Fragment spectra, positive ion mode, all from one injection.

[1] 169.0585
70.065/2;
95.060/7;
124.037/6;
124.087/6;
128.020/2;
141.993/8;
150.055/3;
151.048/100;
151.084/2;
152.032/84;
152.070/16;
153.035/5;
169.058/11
C5H10N2O3, seen as [M+Na]+; assigned to Glutamine, NC(=O)CCC(N)C(=O)O. Class: Carboxylic acids and derivatives. Estimated probability 0.91. Observed at 19 s.
Structure candidates for C5H10N2O3 [M+Na]+, most likely first: 0.91 Glutamine, NC(=O)CCC(N)C(=O)O; 0.09 none of these
Peaks: 95.060 C5H7N2+ (loss of H3NaO3); 124.037 C4H7NNaO2+ (loss of CH3NO); 151.048 C5H8N2NaO2+ (loss of H2O); 152.032 C5H7NNaO3+ (loss of NH3); 169.058 C5H10N2NaO3+ (precursor)

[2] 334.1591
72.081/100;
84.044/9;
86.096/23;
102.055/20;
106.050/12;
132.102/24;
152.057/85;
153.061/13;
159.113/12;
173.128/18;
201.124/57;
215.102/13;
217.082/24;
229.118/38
Ion C13H24N3O7+, likely [M+H]+ of C13H23N3O7; structure open. Estimated probability 0.93. Observed at 25 s.
Structure candidates for C13H23N3O7 [M+H]+, most likely first: 0.23 Val-Glu-Ser, CC(C)C(N)C(=O)NC(CCC(=O)O)C(=O)NC(CO)C(=O)O; 0.77 none of these
Peaks: 72.081 C4H10N+; 84.044 C4H6NO+; 86.096 C5H12N+; 102.055 C4H8NO2+; 106.050 C3H8NO3+; 132.102 C6H14NO2+; 159.113 C7H15N2O2+; 173.128 C8H17N2O2+; 201.124 C9H17N2O3+; 215.102 C9H15N2O4+; 217.082 C8H13N2O5+; 229.118 C10H17N2O4+

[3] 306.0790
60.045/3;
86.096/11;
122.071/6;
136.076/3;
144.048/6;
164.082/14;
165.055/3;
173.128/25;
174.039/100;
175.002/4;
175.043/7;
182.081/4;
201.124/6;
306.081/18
No confident match or formula. Observed at 28 s.

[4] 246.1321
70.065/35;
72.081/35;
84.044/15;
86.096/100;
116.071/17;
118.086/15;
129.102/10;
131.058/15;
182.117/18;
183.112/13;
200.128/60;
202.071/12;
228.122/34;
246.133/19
Ion formula C11H20NO5+; adduct and structure open. Estimated probability 0.95. Observed at 28 s.
Peaks: 70.065 C4H8N+; 72.081 C4H10N+; 84.044 C4H6NO+; 86.096 C5H12N+; 116.071 C5H10NO2+; 118.086 C5H12NO2+; 182.117 C10H16NO2+ (loss of CH2O2 + H2O); 200.128 C10H18NO3+ (loss of CH2O2); 202.071 C8H12NO5+ (loss of C3H8); 228.122 C11H18NO4+ (loss of H2O); 246.133 C11H20NO5+ (precursor)

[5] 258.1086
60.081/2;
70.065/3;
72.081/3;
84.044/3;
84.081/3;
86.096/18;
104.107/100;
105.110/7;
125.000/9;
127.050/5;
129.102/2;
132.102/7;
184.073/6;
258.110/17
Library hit: Glycero-3-phosphocholine; C8H21NO6P; [M]+; C[N+](C)(C)CCOP(=O)(O)OCC(O)CO. Belongs to Glycerophospholipids. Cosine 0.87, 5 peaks. Observed at 30 s.
Peaks: 60.081 C3H10N+; 86.096 C5H12N+; 104.107 C5H14NO+; 125.000 C2H6O4P+; 184.073 C5H15NO4P+ (loss of C3H6O2); 258.110 C8H21NO6P+ (precursor)

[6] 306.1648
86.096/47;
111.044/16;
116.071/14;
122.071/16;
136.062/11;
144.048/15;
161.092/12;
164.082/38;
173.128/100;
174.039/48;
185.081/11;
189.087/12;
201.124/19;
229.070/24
Ion C12H24N3O6+, likely [M+H]+ of C12H23N3O6; structure open. Class: Polypeptides. Estimated probability 0.98. Observed at 31 s.
Peaks: 86.096 C5H12N+; 111.044 C6H7O2+; 116.071 C5H10NO2+; 122.071 C6H8N3+; 161.092 C6H13N2O3+; 164.082 C8H10N3O+; 173.128 C8H17N2O2+; 185.081 C9H13O4+; 189.087 C7H13N2O4+; 201.124 C9H17N2O3+

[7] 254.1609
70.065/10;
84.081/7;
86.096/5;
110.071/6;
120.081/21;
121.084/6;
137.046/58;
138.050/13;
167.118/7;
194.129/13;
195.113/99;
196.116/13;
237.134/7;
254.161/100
Ion C11H20N5O2+, likely [M+H]+ of C11H19N5O2; structure open. Class: Carboxylic acids and derivatives. Estimated probability 0.95. Observed at 31 s.
Structure candidates for C11H19N5O2 [M+H]+, most likely first: 0.51 Verpacamide A, NC(N)=NCCCC1NC(=O)C2CCCN2C1=O; 0.49 none of these
Peaks: 70.065 C4H8N+; 84.081 C5H10N+; 86.096 C5H12N+; 110.071 C5H8N3+; 120.081 C8H10N+; 137.046 C5H5N4O+; 167.118 C9H15N2O+ (loss of C2H5N3O); 194.129 C10H16N3O+ (loss of CH4N2O); 195.113 C10H15N2O2+ (loss of CH5N3); 237.134 C11H17N4O2+ (loss of NH3); 254.161 C11H20N5O2+ (precursor)

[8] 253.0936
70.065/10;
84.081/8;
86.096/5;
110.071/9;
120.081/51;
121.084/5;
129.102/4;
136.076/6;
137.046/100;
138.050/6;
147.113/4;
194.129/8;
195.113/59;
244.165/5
Ion C10H13N4O4+, likely [M+H]+ of C10H12N4O4; structure open. Class: Purine nucleosides. Estimated probability 0.99. Observed at 32 s.
Structure candidates for C10H12N4O4 [M+H]+, most likely first: 0.30 Deoxyinosine, O=c1[nH]cnc2c1ncn2C1CC(O)C(CO)O1; 0.70 none of these
Peaks: 70.065 C4H8N+; 84.081 C5H10N+; 110.071 C5H8N3+; 120.081 C8H10N+; 136.076 C8H10NO+; 137.046 C5H5N4O+

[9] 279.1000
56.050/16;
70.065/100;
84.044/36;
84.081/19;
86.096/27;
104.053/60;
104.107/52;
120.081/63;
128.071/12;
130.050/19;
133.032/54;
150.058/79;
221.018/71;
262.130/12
C10H18N2O5S, seen as [M+H]+; assigned to gamma-Glutamylmethionine, CSCCC(NC(=O)CCC(N)C(=O)O)C(=O)O. Class: Carboxylic acids and derivatives. Estimated probability 0.90. Observed at 34 s.
Structure candidates for C10H18N2O5S [M+H]+, most likely first: 0.90 gamma-Glutamylmethionine, CSCCC(NC(=O)CCC(N)C(=O)O)C(=O)O; 0.10 none of these
Peaks: 56.050 C3H6N+; 70.065 C4H8N+; 84.044 C4H6NO+; 84.081 C5H10N+; 86.096 C5H12N+; 104.053 C4H10NS+; 104.107 C5H14NO+; 120.081 C8H10N+; 128.071 C6H10NO2+; 130.050 C5H8NO3+ from *C(=O)CCC(N)C(=O)O; 133.032 C5H9O2S+ from *C(CCSC)C(=O)O; 150.058 C5H12NO2S+ from *NC(CCSC)C(=O)O

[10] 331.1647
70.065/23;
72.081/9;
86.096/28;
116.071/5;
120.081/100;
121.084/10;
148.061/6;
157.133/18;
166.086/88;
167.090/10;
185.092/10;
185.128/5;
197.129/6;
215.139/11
Best ion formula, uncertain: C18H23N2O4+. Class: Carboxylic acids and derivatives. Estimated probability 0.68. Observed at 36 s.
Peaks: 70.065 C4H8N+; 72.081 C4H10N+; 86.096 C5H12N+; 116.071 C5H10NO2+; 120.081 C8H10N+; 148.061 C5H10NO4+; 157.133 C8H17N2O+; 166.086 C9H12NO2+; 185.092 C8H13N2O3+; 185.128 C9H17N2O2+; 197.129 C10H17N2O2+; 215.139 C10H19N2O3+

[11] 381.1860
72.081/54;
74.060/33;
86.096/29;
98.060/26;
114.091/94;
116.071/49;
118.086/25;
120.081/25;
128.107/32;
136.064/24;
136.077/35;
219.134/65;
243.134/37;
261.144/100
Ion C15H29N2O9+, likely [M+H]+ of C15H28N2O9; structure open. Estimated probability 0.95. Observed at 41 s.
Peaks: 72.081 C4H10N+; 74.060 C3H8NO+; 86.096 C5H12N+; 98.060 C5H8NO+; 114.091 C6H12NO+; 116.071 C5H10NO2+; 118.086 C5H12NO2+; 120.081 C8H10N+; 128.107 C7H14NO+; 136.064 C7H8N2O+•; 219.134 C9H19N2O4+; 243.134 C11H19N2O4+; 261.144 C11H21N2O5+

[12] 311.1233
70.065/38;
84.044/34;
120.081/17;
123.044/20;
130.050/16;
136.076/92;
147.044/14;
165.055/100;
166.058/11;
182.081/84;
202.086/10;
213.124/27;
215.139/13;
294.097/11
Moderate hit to Glutamyltyrosine, C(CC(O)=NC(Cc1ccc(O)cc1)C(=O)O)C(N)C(=O)O; C14H18N2O6 as [M+H]+. The formula is firmer than the structure. The isomer alpha-Glutamyl-Tyrosine (NC(CCC(=O)O)C(=O)NC(Cc1ccc(O)cc1)C(=O)O) fits about as well. Belongs to Carboxylic acids and derivatives. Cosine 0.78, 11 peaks. Observed at 42 s.
Peaks: 84.044 C4H6NO+; 123.044 C7H7O2+; 130.050 C5H8NO3+; 136.076 C8H10NO+; 147.044 C9H7O2+; 165.055 C9H9O3+; 182.081 C9H12NO3+; 202.086 C12H12NO2+; 294.097 C14H16NO6+ (loss of NH3)

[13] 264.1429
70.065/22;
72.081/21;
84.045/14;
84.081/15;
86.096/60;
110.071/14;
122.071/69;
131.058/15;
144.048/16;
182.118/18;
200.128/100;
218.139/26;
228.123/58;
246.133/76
Ion C11H22NO6+, likely [M+H]+ of C11H21NO6; structure open. Class: Carboxylic acids and derivatives. Estimated probability 0.90. Observed at 43 s.
Structure candidates for C11H21NO6 [M+H]+, most likely first: 0.13 CC(C)CC(NCC(=O)C(O)C(O)CO)C(=O)O; 0.87 none of these
Peaks: 70.065 C4H8N+; 72.081 C4H10N+; 84.045 C4H6NO+; 84.081 C5H10N+; 86.096 C5H12N+; 182.118 C10H16NO2+ (loss of CH6O4); 200.128 C10H18NO3+ (loss of CH2O2 + H2O); 218.139 C10H20NO4+ (loss of CH2O2); 228.123 C11H18NO4+ (loss of 2 H2O); 246.133 C11H20NO5+ (loss of H2O)

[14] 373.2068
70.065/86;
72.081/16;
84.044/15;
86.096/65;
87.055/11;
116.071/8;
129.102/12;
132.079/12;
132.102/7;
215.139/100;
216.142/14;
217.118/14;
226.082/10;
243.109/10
Ion C16H29N4O6+, likely [M+H]+ of C16H28N4O6; structure open. Estimated probability 0.91. Observed at 44 s.
Peaks: 70.065 C4H8N+; 72.081 C4H10N+; 84.044 C4H6NO+; 86.096 C5H12N+; 87.055 C3H7N2O+; 116.071 C5H10NO2+; 129.102 C6H13N2O+; 132.102 C6H14NO2+; 215.139 C10H19N2O3+; 217.118 C9H17N2O4+; 226.082 C9H12N3O4+; 243.109 C9H15N4O4+

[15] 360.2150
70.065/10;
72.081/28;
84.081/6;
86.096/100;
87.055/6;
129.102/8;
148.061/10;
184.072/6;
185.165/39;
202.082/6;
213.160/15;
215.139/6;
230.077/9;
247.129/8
Ion C16H30N3O6+, likely [M+H]+ of C16H29N3O6; structure open. Estimated probability 0.95. Observed at 44 s.
Structure candidates for C16H29N3O6 [M+H]+, most likely first: 0.07 Leu-Val-Glu, CC(C)CC(N)C(=O)NC(C(=O)NC(CCC(=O)O)C(=O)O)C(C)C; 0.06 Val-Leu-Glu, CC(C)CC(NC(=O)C(N)C(C)C)C(=O)NC(CCC(=O)O)C(=O)O; 0.87 none of these
Peaks: 70.065 C4H8N+; 72.081 C4H10N+; 84.081 C5H10N+; 86.096 C5H12N+; 87.055 C3H7N2O+; 129.102 C6H13N2O+; 148.061 C5H10NO4+; 184.072 C7H10N3O3+; 185.165 C10H21N2O+; 202.082 C7H12N3O4+; 213.160 C11H21N2O2+; 215.139 C10H19N2O3+; 230.077 C8H12N3O5+; 247.129 C10H19N2O5+

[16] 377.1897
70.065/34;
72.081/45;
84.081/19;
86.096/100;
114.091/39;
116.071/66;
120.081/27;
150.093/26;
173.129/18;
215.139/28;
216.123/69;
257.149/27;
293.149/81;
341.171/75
Ion C16H29N2O8+, likely [M+H]+ of C16H28N2O8; structure open. Class: Carboxylic acids and derivatives. Estimated probability 0.94. Observed at 44 s.
Peaks: 70.065 C4H8N+; 72.081 C4H10N+; 84.081 C5H10N+; 86.096 C5H12N+; 114.091 C6H12NO+; 116.071 C5H10NO2+; 120.081 C8H10N+; 173.129 C8H17N2O2+; 215.139 C10H19N2O3+; 216.123 C10H18NO4+; 257.149 C12H21N2O4+; 293.149 C15H21N2O4+ (loss of CH8O4); 341.171 C16H25N2O6+ (loss of 2 H2O)

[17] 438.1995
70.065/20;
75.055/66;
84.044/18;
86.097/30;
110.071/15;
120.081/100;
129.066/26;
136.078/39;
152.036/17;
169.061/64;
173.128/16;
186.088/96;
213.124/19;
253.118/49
Ion C19H28N5O7+, likely [M+H]+ of C19H27N5O7; structure open. Estimated probability 0.94. Observed at 46 s.
Structure candidates for C19H27N5O7 [M+H]+, most likely first: 0.21 NCC(=O)NC(CCC(N)=O)C(=O)NC(Cc1ccccc1)C(=O)NC(CO)C(=O)O (in silico); 0.79 none of these
Peaks: 70.065 C4H8N+; 75.055 C2H7N2O+; 84.044 C4H6NO+; 86.097 C5H12N+; 110.071 C5H8N3+; 120.081 C8H10N+; 129.066 C5H9N2O2+; 169.061 C7H9N2O3+; 173.128 C8H17N2O2+; 186.088 C7H12N3O3+; 213.124 C10H17N2O3+; 253.118 C12H17N2O4+

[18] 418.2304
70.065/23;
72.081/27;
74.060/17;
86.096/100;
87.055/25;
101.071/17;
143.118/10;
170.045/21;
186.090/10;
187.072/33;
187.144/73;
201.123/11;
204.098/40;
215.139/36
Ion C17H32N5O7+, likely [M+H]+ of C17H31N5O7; structure open. Estimated probability 0.99. Observed at 47 s.
Structure candidates for C17H31N5O7 [M+H]+, most likely first: 0.10 CC(C)CC(NC(=O)C(N)C(C)O)C(=O)NC(CC(N)=O)C(=O)NC(C)C(=O)O (in silico); 0.04 CCC(C)C(NC(=O)C(N)C(C)O)C(=O)NC(CC(N)=O)C(=O)NC(C)C(=O)O (in silico); 0.86 none of these
Peaks: 70.065 C4H8N+; 72.081 C4H10N+; 74.060 C3H8NO+; 86.096 C5H12N+; 87.055 C3H7N2O+; 101.071 C4H9N2O+; 143.118 C7H15N2O+; 170.045 C7H8NO4+; 186.090 C10H10N4+•; 187.072 C7H11N2O4+; 187.144 C9H19N2O2+; 201.123 C9H17N2O3+; 204.098 C7H14N3O4+; 215.139 C10H19N2O3+

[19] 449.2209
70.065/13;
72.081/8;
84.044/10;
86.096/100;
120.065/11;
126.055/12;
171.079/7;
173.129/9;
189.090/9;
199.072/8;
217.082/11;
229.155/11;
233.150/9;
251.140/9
Ion C18H33N4O9+, likely [M+H]+ of C18H32N4O9; structure open. Class: Polypeptides. Estimated probability 0.95. Observed at 47 s.
Structure candidates for C18H32N4O9 [M+H]+, most likely first: 0.09 CCC(C)C(NC(=O)C(CO)NC(=O)C(N)CCC(=O)O)C(=O)NC(C(=O)O)C(C)O (in silico); 0.03 CC(C)CC(NC(=O)C(CO)NC(=O)C(N)CCC(=O)O)C(=O)NC(C(=O)O)C(C)O (in silico); 0.88 none of these
Peaks: 70.065 C4H8N+; 72.081 C4H10N+; 84.044 C4H6NO+; 86.096 C5H12N+; 120.065 C4H10NO3+; 126.055 C6H8NO2+; 173.129 C8H17N2O2+; 199.072 C8H11N2O4+; 217.082 C8H13N2O5+; 229.155 C11H21N2O3+; 233.150 C10H21N2O4+; 251.140 C13H19N2O3+

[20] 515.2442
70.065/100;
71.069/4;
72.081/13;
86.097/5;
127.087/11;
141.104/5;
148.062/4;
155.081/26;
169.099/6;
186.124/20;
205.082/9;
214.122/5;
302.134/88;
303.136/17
Ion C21H35N6O9+, likely [M+H]+ of C21H34N6O9; structure open. Class: Carboxylic acids and derivatives. Estimated probability 0.98. Observed at 49 s.
Structure candidates for C21H34N6O9 [M+H]+, most likely first: 0.21 CC(C)C(NC(=O)C(N)CC(N)=O)C(=O)N1CCCC1C(=O)NCC(=O)NC(CCC(=O)O)C(=O)O (in silico); 0.79 none of these
Peaks: 70.065 C4H8N+; 72.081 C4H10N+; 86.097 C5H12N+; 127.087 C6H11N2O+; 155.081 C7H11N2O2+; 186.124 C8H16N3O2+; 302.134 C12H20N3O6+

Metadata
Organism: Mus musculus
Acquired on: Q-Exactive
Preparation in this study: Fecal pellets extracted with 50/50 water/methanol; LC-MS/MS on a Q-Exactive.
Cage: 2
Time: collection 3
Setting: In chamber
Dose: 8 weeks
Latitude and longitude as deposited: 32.84 N, 117.26 W
Extract: 50/50 water/methanol
Genotype: LDLR knockout
Material: feces
Medium: high-fat diet
Treatment: intermittent hypoxia (IHH)
Dataset: Mouse Fecal Metabolites
